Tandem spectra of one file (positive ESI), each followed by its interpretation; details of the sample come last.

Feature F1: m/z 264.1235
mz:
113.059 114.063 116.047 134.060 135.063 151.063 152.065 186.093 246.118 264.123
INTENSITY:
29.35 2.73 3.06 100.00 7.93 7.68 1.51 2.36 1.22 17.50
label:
[C6H9O2+] - - [C8H8NO+] - - - - - [C14H18NO4+ precursor]
What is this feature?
Ion C14H18NO4+, likely [M+H]+ of C14H17NO4; structure open. Retention time: 402 s.

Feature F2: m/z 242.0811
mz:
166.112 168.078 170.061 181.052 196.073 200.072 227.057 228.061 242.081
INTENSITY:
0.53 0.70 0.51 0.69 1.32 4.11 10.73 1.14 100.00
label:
- - [C11H8NO+ (loss of C3H4O2)] - - [C12H10NO2+ (loss of C2H2O)] - - [C14H12NO3+ precursor]
Best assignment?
Ion C14H12NO3+, likely [M+H]+ of C14H11NO3; structure open. Likely class: Quinolines and derivatives. Retention time: 255 s.
Ranked candidates for C14H11NO3 [M+H]+: 1,3-dihydroxy-N-methylacridone, Cn1c2ccccc2c(=O)c2c(O)cc(O)cc21 (0.49) | 3,8-dihydroxy-5-methylphenanthridin-6-one, Cn1c(=O)c2cc(O)ccc2c2ccc(O)cc21 (0.06) | 1,3-dihydroxy-8-methyl-10H-acridin-9-one, Cc1cccc2[nH]c3cc(O)cc(O)c3c(=O)c12 (0.05) | not listed (0.40)

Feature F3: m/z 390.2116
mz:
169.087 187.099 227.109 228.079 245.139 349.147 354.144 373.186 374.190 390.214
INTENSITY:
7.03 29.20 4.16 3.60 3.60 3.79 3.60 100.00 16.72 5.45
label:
[C9H13O3+] - [C15H15O2+] - - - - [C18H29O8+ (loss of NH3)] - [C18H32NO8+ precursor]
Which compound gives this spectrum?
The ion is C18H32NO8+. Retention time: 317 s.

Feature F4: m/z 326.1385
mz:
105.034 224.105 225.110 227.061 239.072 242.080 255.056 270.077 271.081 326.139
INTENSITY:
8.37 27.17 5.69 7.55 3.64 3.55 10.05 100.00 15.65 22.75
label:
[C7H5O+] - - - - - - [C15H12NO4+ (loss of C4H8)] - [C19H20NO4+ precursor]
Which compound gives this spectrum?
The ion is C19H20NO4+. Retention time: 373 s.
Ranked candidates for C19H19NO4 [M+H]+: Junosine, CC(C)=CCc1c(O)cc2c(c1O)c(=O)c1cccc(O)c1n2C (0.22) | Buxifoliadine C, COc1cc2[nH]c3c(O)cccc3c(=O)c2c(O)c1CC=C(C)C (0.10) | Glycocitrine-I, CC(C)=CCc1c(O)cc(O)c2c(=O)c3cccc(O)c3n(C)c12 (0.06) | not listed (0.62)

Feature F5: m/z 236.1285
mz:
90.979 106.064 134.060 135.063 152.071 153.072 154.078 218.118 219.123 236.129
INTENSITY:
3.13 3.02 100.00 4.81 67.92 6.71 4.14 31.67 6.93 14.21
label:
- - [C8H8NO+] - [C8H10NO2+ (loss of C5H8O)] - - [C13H16NO2+ (loss of H2O)] - [C13H18NO3+ precursor]
What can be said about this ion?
Ion C13H18NO3+, likely [M+H]+ of C13H17NO3; structure open. Likely class: Benzene and substituted derivatives. Retention time: 309 s.
Ranked candidates for C13H17NO3 [M+H]+: 2-[methyl(pentanoyl)amino]benzoic acid, CCCCC(=O)N(C)c1ccccc1C(=O)O (0.08) | 2-[methyl(3-methylbutanoyl)amino]benzoic acid, CC(C)CC(=O)N(C)c1ccccc1C(=O)O (0.07) | not listed (0.85)

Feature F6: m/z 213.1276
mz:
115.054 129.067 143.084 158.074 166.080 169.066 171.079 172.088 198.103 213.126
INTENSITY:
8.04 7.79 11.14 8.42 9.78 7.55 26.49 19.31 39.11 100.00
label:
[C9H7+ (loss of C6H10O)] - [C11H11+ (loss of C4H6O)] - - [C12H9O+ (loss of C3H8)] - - - [C15H17O+ precursor]
What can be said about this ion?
The ion is C15H17O+. Retention time: 361 s.

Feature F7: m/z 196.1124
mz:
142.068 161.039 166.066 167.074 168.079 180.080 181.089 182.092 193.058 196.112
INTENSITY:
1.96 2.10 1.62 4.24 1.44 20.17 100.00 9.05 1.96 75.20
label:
- - - - - [C13H10N+ (loss of CH4)] - - - [C14H14N+ precursor]
Best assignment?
The ion is C14H14N+. Retention time: 351 s.

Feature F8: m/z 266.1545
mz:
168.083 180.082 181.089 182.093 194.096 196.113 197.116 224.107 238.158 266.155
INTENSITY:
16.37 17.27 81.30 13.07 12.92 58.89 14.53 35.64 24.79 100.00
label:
- [C13H10N+ (loss of C5H10O)] - - [C14H12N+ (loss of C4H8O)] [C14H14N+ (loss of C4H6O)] - [C15H14NO+ (loss of C3H6)] [C17H20N+ (loss of CO)] [C18H20NO+ precursor]
What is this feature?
The ion is C18H20NO+. Retention time: 351 s.

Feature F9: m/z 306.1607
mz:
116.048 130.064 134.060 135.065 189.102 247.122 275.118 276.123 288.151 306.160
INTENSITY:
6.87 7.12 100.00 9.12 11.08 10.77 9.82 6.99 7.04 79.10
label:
- [C9H8N+] [C8H8NO+] - [C11H13N2O+] [C17H15N2+ (loss of C2H5NO)] [C18H15N2O+ (loss of CH5N)] - [C19H18N3+ (loss of H2O)] [C19H20N3O+ precursor]
What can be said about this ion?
Ion C19H20N3O+, likely [M+H]+ of C19H19N3O; structure open. Retention time: 287 s.

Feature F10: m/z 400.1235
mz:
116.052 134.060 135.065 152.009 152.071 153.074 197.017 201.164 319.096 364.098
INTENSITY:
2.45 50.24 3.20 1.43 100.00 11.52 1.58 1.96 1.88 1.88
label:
- [C8H8NO+] - - [C8H10NO2+] - - - - -
Annotation?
Ion C17H22NO10+, likely [M+H]+ of C17H21NO10; structure open. Retention time: 173 s.
Ranked candidates for C17H21NO10 [M+H]+: CNc1ccccc1C(=O)OC1OC(COC(=O)CC(=O)O)C(O)C(O)C1O (in silico) (0.14) | not listed (0.86)

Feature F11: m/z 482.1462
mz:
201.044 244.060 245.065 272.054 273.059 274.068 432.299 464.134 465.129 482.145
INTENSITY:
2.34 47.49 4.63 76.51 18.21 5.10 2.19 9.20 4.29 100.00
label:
- [C13H10NO4+] - [C14H10NO5+] - - - [C25H22NO8+ (loss of H2O)] - [C25H24NO9+ precursor]
Which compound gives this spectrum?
Ion C25H24NO9+, likely [M+H]+ of C25H23NO9; structure open. Retention time: 314 s.

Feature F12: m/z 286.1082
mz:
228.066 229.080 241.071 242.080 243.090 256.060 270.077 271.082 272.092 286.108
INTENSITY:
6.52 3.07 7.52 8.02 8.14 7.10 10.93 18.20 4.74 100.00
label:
[C13H10NO3+ (loss of C3H6O)] - - [C14H12NO3+ (loss of C2H4O)] - [C14H10NO4+ (loss of C2H6)] [C15H12NO4+ (loss of CH4)] - [C15H14NO4+ (loss of CH2)] [C16H16NO4+ precursor]
Which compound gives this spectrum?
Ion C16H16NO4+, likely [M+H]+ of C16H15NO4; structure open. Retention time: 374 s.

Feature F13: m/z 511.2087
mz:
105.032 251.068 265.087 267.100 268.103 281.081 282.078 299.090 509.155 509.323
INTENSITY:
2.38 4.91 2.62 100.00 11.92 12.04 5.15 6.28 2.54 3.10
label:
- [C14H12NaO3+] - - - - - - - -
Which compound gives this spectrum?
The ion is C30H32NaO6+. Retention time: 381 s.

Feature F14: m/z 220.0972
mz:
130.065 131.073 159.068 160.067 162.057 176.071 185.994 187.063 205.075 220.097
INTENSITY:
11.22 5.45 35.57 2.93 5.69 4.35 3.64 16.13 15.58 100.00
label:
[C9H8N+ (loss of C3H6O3)] - - - [C9H8NO2+ (loss of C3H6O)] [C10H10NO2+ (loss of C2H4O)] - - - [C12H14NO3+ precursor]
What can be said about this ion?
The ion is C12H14NO3+. Retention time: 231 s.

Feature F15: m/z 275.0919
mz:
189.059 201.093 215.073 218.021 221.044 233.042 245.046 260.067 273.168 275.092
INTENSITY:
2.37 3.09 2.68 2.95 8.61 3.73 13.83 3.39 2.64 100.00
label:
- [C13H13O2+ (loss of C2H2O3)] [C13H11O3+ (loss of C2H4O2)] - [C11H9O5+ (loss of C4H6)] - [C13H9O5+ (loss of C2H6)] - - [C15H15O5+ precursor]
Which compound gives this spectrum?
The ion is C15H15O5+. Retention time: 260 s.
Ranked candidates for C15H14O5 [M+H]+: 6-hydroxy-5-methoxy-2,2-dimethylpyrano[3,2-g]chromen-8-one, COc1c2c(cc3oc(=O)cc(O)c13)OC(C)(C)C=C2 (0.07) | Ptaerochromenol, CC1(C)C=Cc2c(cc(O)c3c(=O)cc(CO)oc23)O1 (0.05) | Cc1cc2oc3c(C(C)C)c(O)c(O)cc3c2c(=O)o1 (0.04) | not listed (0.84)

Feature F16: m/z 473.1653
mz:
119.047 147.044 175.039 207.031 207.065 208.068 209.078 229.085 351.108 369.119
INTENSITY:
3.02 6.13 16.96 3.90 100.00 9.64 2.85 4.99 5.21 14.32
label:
- [C9H7O2+] [C10H7O3+] - [C11H11O4+] - - [C14H13O3+] [C17H19O8+] [C17H21O9+]
Identity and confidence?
Ion C21H29O12+, likely [M+H]+ of C21H28O12; structure open. Likely class: Cinnamic acids and derivatives. Retention time: 169 s.
Ranked candidates for C21H28O12 [M+H]+: COc1cc(C=CC(=O)OCC2OC(OC(C)(C)C(=O)O)C(O)C(O)C2O)cc(OC)c1O (0.52) | not listed (0.48)

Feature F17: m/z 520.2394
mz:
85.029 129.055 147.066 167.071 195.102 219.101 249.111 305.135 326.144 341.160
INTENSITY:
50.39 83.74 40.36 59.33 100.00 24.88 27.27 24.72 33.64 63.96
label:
[C4H5O2+] [C6H9O3+] [C6H11O4+] [C9H11O3+] [C11H15O3+] [C13H15O3+] [C14H17O4+] - [C12H24NO9+] [C17H25O7+]
What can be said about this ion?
The ion is C23H38NO12+. Retention time: 178 s.

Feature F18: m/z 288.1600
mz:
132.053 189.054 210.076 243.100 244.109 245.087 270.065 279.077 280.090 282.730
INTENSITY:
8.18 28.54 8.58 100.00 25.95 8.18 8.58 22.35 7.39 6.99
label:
- [C11H9O3+ (loss of C6H13N)] - [C15H15O3+ (loss of C2H7N)] - - - - - -
What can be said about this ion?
The ion is C17H22NO3+. Retention time: 365 s.

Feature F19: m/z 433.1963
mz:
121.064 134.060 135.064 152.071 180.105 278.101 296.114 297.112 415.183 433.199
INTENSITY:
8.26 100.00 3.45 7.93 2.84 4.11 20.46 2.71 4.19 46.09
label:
[C8H9O+] [C8H8NO+] - [C8H10NO2+] - [C14H16NO5+] [C14H18NO6+] - - [C22H29N2O7+ precursor]
Annotation?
Ion C22H29N2O7+, likely [M+H]+ of C22H28N2O7; structure open. Retention time: 153 s.
Ranked candidates for C22H28N2O7 [M+H]+: CNc1ccccc1C(=O)OCC1OC(Oc2ccc(CCN)cc2)C(O)C(O)C1O (in silico) (0.19) | not listed (0.81)

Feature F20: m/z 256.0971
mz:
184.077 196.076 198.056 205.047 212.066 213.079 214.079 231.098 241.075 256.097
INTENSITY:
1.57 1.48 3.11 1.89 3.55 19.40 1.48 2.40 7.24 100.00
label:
[C12H10NO+ (loss of C3H4O2)] [C13H10NO+ (loss of C2H4O2)] [C12H8NO2+ (loss of C3H6O)] - - - - - - [C15H14NO3+ precursor]
Identity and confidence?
Ion C15H14NO3+, likely [M+H]+ of C15H13NO3; structure open. Retention time: 335 s.

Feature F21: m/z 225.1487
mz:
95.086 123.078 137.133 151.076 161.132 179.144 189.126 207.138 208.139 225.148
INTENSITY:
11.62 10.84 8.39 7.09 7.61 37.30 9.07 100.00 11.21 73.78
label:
[C7H11+] - [C10H17+ (loss of C3H4O3)] [C9H11O2+ (loss of C4H10O)] [C12H17+ (loss of CH2O2 + H2O)] [C12H19O+ (loss of CH2O2)] [C13H17O+ (loss of 2 H2O)] [C13H19O2+ (loss of H2O)] - [C13H21O3+ precursor]
Identity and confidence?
The ion is C13H21O3+. Retention time: 135 s.

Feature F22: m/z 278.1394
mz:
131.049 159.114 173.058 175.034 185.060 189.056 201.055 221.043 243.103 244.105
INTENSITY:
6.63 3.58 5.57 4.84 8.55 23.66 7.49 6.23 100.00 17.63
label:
[C9H7O+] - - - [C12H9O2+ (loss of C3H11NO2)] [C11H9O3+ (loss of C4H11NO)] [C12H9O3+ (loss of C3H11NO)] - [C15H15O3+ (loss of H2O + NH3)] -
Identity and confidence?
Ion C15H20NO4+, likely [M+NH4]+ of C15H16O4; structure open. Retention time: 234 s.

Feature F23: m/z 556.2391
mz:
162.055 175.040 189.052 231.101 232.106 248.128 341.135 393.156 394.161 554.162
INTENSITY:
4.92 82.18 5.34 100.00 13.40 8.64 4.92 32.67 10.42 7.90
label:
[C9H8NO2+] [C10H7O3+] - [C14H15O3+] - [C14H18NO3+] - [C20H25O8+] - -
Annotation?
Ion C26H38NO12+, likely [M+NH4]+ of C26H34O12; structure open. Likely class: Coumarins and derivatives. Retention time: 171 s.
Ranked candidates for C26H34O12 [M+NH4]+: CC(C)=CCc1c(OC2OC(COC3OC(C)C(O)C(O)C3O)C(O)C(O)C2O)ccc2ccc(=O)oc12 (in silico) (0.15) | CC(C)=CCc1cc2ccc(=O)oc2cc1OC1OC(COC2OC(C)C(O)C(O)C2O)C(O)C(O)C1O (in silico) (0.05) | not listed (0.80)

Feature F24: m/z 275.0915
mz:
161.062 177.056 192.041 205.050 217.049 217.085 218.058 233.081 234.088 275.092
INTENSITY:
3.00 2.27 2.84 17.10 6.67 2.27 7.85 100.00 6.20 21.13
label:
- - - [C11H9O4+ (loss of C4H6O)] [C12H9O4+ (loss of C3H6O)] - - [C13H13O4+ (loss of C2H2O)] - [C15H15O5+ precursor]
What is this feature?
The ion is C15H15O5+. Retention time: 387 s.

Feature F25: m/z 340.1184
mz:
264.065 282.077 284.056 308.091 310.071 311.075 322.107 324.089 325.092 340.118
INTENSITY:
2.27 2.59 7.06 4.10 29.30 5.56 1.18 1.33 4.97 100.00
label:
[C16H10NO3+ (loss of C3H8O2)] [C16H12NO4+ (loss of C3H6O)] [C15H10NO5+ (loss of C4H8)] [C18H14NO4+ (loss of CH4O)] [C17H12NO5+ (loss of C2H6)] - [C19H16NO4+ (loss of H2O)] [C18H14NO5+ (loss of CH4)] - [C19H18NO5+ precursor]
Best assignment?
Ion C19H18NO5+, likely [M+H]+ of C19H17NO5; structure open. Retention time: 352 s.
Ranked candidates for C19H17NO5 [M+H]+: COc1c(O)ccc2c(=O)c3c(O)cc4c(c3[nH]c12)C=CC(C)(C)O4 (0.20) | Citracridone III, Cn1c2c(O)c(O)ccc2c(=O)c2c(O)cc3c(c21)C=CC(C)(C)O3 (0.05) | not listed (0.75)

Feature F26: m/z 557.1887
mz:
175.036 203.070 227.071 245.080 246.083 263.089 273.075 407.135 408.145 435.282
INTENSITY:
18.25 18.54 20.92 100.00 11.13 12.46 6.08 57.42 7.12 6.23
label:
- [C12H11O3+] [C14H11O3+] [C14H13O4+] - - [C15H13O5+] [C20H23O9+] - -
What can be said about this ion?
Ion C25H33O14+, likely [M+H]+ of C25H32O14; structure open. Likely class: Coumarins and derivatives. Retention time: 139 s.
Ranked candidates for C25H32O14 [M+H]+: CC1(C)Oc2ccc3ccc(=O)oc3c2C(OC2OCC(O)C(O)C2O)C1OC1OC(CO)C(O)C(O)C1O (in silico) (0.09) | CC1(C)Oc2ccc3ccc(=O)oc3c2C(O)C1OC1OC(COC2OCC(O)(CO)C2O)C(O)C(O)C1O (0.07) | CC(C)(OC1OC(COC2OCC(O)(CO)C2O)C(O)C(O)C1O)C1Oc2ccc3ccc(=O)oc3c2C1O (0.05) | not listed (0.79)

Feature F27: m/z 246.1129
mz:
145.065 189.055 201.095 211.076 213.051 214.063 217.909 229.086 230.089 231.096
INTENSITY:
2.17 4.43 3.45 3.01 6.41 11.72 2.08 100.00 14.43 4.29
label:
- [C11H9O3+ (loss of C3H7N)] - - - - - [C14H13O3+ (loss of NH3)] - -
What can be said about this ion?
The ion is C14H16NO3+. Another ion of the same compound would help confirm this. Retention time: 326 s.

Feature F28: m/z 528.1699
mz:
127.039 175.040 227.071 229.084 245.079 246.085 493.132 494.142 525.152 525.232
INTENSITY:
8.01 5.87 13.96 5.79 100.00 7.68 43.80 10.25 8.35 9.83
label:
[C6H7O3+] [C10H7O3+] [C14H11O3+] [C14H13O3+] [C14H13O4+] - [C23H25O12+ (loss of H2O + NH3)] - - -
Identity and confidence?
Ion C23H30NO13+, likely [M+NH4]+ of C23H26O13; structure open. Retention time: 174 s.
Ranked candidates for C23H26O13 [M+NH4]+: CC1(C)Oc2ccc3ccc(=O)oc3c2C(O)C1OC1OC(COC(=O)CC(=O)O)C(O)C(O)C1O (in silico) (0.16) | not listed (0.84)

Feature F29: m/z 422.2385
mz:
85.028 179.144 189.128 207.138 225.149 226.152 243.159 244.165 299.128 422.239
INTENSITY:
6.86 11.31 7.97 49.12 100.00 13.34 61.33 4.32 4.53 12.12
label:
[C4H5O2+] [C12H19O+] [C13H17O+] [C13H19O2+] [C13H21O3+] - [C13H23O4+] - - [C19H36NO9+ precursor]
Best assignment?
Ion C19H36NO9+, likely [M+NH4]+ of C19H32O9; structure open. Retention time: 135 s.

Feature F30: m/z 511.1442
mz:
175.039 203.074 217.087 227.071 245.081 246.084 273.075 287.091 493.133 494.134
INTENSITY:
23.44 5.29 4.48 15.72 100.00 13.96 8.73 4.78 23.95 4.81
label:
[C10H7O3+] - [C13H13O3+] [C14H11O3+] [C14H13O4+] - [C15H13O5+] [C16H15O5+] [C23H25O12+ (loss of H2O)] -
Identity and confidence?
Ion C23H27O13+, likely [M+H]+ of C23H26O13; structure open. Likely class: Coumarins and derivatives. Retention time: 173 s.
Ranked candidates for C23H26O13 [M+H]+: CC1(C)Oc2ccc3ccc(=O)oc3c2C(O)C1OC1OC(COC(=O)CC(=O)O)C(O)C(O)C1O (in silico) (0.14) | not listed (0.86)

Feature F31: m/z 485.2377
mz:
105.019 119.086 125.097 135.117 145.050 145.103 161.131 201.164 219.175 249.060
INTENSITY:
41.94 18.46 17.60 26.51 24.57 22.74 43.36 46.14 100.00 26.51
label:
[C3H5O4+] [C9H11+] [C8H13O+] [C10H15+] [C6H9O4+] - - [C15H21+] [C15H23O+] [C9H13O8+]
What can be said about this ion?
The ion is C24H37O10+. Retention time: 166 s.

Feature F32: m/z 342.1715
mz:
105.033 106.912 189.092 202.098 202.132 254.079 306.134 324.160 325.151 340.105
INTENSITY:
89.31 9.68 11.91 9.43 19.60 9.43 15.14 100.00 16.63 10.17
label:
[C7H5O+] - [C12H13O2+] - - - - [C20H22NO3+ (loss of H2O)] - -
Annotation?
The ion is C20H24NO4+. Retention time: 271 s.

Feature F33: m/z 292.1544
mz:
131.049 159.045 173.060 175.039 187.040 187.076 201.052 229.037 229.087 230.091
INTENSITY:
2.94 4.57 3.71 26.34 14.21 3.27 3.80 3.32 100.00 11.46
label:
- [C10H7O2+] - [C10H7O3+] - - - - [C14H13O3+ (loss of C2H9NO)] -
What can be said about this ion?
Ion C16H22NO4+, likely [M+NH4]+ of C16H18O4; structure open. Likely class: Coumarins and derivatives. Retention time: 269 s.

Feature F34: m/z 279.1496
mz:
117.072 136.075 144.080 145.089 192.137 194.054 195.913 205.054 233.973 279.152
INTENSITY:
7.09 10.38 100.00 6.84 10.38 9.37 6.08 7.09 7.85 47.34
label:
- [C8H10NO+] [C10H10N+] - - - - - - [C18H19N2O+ precursor]
Annotation?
Ion C18H19N2O+, likely [M+H]+ of C18H18N2O; structure open. Retention time: 297 s.
Ranked candidates for C18H18N2O [M+H]+: N-[2-(1H-indol-3-yl)ethyl]-2-phenylacetamide, O=C(Cc1ccccc1)NCCc1c[nH]c2ccccc12 (0.17) | not listed (0.83)

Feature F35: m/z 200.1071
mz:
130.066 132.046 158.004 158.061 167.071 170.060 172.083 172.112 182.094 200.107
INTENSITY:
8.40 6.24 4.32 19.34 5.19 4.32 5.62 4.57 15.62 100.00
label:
[C9H8N+ (loss of C4H6O)] [C8H6NO+ (loss of C5H8)] - [C10H8NO+ (loss of C3H6)] - [C11H8NO+ (loss of C2H6)] - [C12H14N+ (loss of CO)] - [C13H14NO+ precursor]
Identity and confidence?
The ion is C13H14NO+. Retention time: 285 s.
Ranked candidates for C13H13NO [M+H]+: 3-(3'-Methyl-2'-butenylidene)-2-indolinone, CC(C)=CC=C1C(=O)Nc2ccccc21 (0.17) | 2-(3-methylbut-2-enylidene)-1H-indol-3-one, CC(C)=CC=C1Nc2ccccc2C1=O (0.14) | 7,7-dimethyl-1H-pyrano[2,3-g]indole, CC1(C)C=Cc2c(ccc3cc[nH]c23)O1 (0.06) | not listed (0.63)

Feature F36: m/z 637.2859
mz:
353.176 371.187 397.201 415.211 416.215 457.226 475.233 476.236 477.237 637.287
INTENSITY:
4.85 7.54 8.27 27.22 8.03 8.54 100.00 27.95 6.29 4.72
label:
[C22H25O4+] [C22H27O5+] [C24H29O5+] [C24H31O6+] - - [C26H35O8+] - - [C32H45O13+ precursor]
Annotation?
Ion C32H45O13+, likely [M+H]+ of C32H44O13; structure open. Retention time: 259 s.

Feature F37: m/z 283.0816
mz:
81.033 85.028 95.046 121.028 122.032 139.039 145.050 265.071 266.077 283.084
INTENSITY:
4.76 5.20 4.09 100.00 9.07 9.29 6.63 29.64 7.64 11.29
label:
[C5H5O+] [C4H5O2+] - [C7H5O2+] - [C7H7O3+] [C6H9O4+] [C13H13O6+ (loss of H2O)] - [C13H15O7+ precursor]
Which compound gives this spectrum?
The ion is C13H15O7+. Retention time: 131 s.

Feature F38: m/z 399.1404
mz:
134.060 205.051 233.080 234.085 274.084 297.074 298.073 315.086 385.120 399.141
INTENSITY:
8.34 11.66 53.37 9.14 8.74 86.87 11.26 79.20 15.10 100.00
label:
- [C11H9O4+] - - - - - - - [C20H24NaO7+ precursor]
Best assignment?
Ion C20H24NaO7+, likely [M+Na]+ of C20H24O7; structure open. Retention time: 386 s.

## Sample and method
Organism: Citrus sinensis
Mass spectrometer: maXis 4G
Preparation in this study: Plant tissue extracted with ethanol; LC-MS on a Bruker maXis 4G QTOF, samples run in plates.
Material: Roots
Health: Unclassified
Hlb disease rating: 2.5
Strain: Valencia
Genotype: rootstock: Swingle
Study: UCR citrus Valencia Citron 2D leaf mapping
